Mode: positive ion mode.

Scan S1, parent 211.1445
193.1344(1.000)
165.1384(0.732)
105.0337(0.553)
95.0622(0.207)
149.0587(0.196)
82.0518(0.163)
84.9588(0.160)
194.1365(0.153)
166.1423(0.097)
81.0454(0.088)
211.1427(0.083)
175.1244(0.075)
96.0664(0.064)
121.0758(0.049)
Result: Ion C11H19N2O2+, likely [M+H]+ of C11H18N2O2; structure open. (p = 0.98). Eluted at 2.4 min.
Candidates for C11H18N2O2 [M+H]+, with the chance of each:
14% 8-(1H-imidazol-2-yl)octanoic acid, O=C(O)CCCCCCCc1ncc[nH]1
7% 8-(1H-imidazol-5-yl)octanoic acid, O=C(O)CCCCCCCc1cnc[nH]1
4% 7-(1-methylimidazol-2-yl)heptanoic acid, Cn1ccnc1CCCCCCC(=O)O
75% not listed
Peak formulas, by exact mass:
211.1427 precursor
193.1344 C11H17N2O+ (H2O lost)
175.1244 C11H15N2+ (2 H2O lost)
165.1384 C10H17N2+ (CH2O2 lost)
121.0758 C7H9N2+ (C4H10O2 lost)
105.0337 C7H5O+
95.0622 C5H7N2+
81.0454 C4H5N2+

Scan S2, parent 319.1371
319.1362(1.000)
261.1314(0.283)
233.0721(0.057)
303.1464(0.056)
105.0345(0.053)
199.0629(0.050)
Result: The ion is C12H24NaO8+. (p = 0.91). Eluted at 2.4 min.
Peak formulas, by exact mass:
319.1362 precursor
105.0345 C7H5O+

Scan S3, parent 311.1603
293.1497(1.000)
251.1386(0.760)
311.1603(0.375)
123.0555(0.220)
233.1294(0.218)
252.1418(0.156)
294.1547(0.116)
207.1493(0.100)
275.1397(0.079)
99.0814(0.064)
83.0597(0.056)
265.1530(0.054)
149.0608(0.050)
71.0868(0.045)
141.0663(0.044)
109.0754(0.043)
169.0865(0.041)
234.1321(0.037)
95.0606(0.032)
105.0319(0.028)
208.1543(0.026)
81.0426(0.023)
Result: Ion C15H23N2O5+, likely [M+H]+ of C15H22N2O5; structure open. (p = 0.72). Eluted at 3.2 min.
Peak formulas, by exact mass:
311.1603 precursor
293.1497 C15H21N2O4+ (H2O lost)
275.1397 C15H19N2O3+ (2 H2O lost)
265.1530 C14H21N2O3+ (CH2O2 lost)
251.1386 C13H19N2O3+ (C2H4O2 lost)
233.1294 C13H17N2O2+ (C2H6O3 lost)
207.1493 C12H19N2O+
169.0865 C9H13O3+
149.0608 C9H9O2+
141.0663 C6H9N2O2+
123.0555 C6H7N2O+
109.0754 C6H9N2+
99.0814 C6H11O+
83.0597 C4H7N2+
71.0868 C5H11+

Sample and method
Sample origin: Homo sapiens
Instrument: maXis
Study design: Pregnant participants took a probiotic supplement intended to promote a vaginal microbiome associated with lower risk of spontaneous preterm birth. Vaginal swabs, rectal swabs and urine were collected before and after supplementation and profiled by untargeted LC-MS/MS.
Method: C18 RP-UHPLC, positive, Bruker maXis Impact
Treatment: before probiotic supplement
Material: rectal swab
Clinical group: pregnant
Study: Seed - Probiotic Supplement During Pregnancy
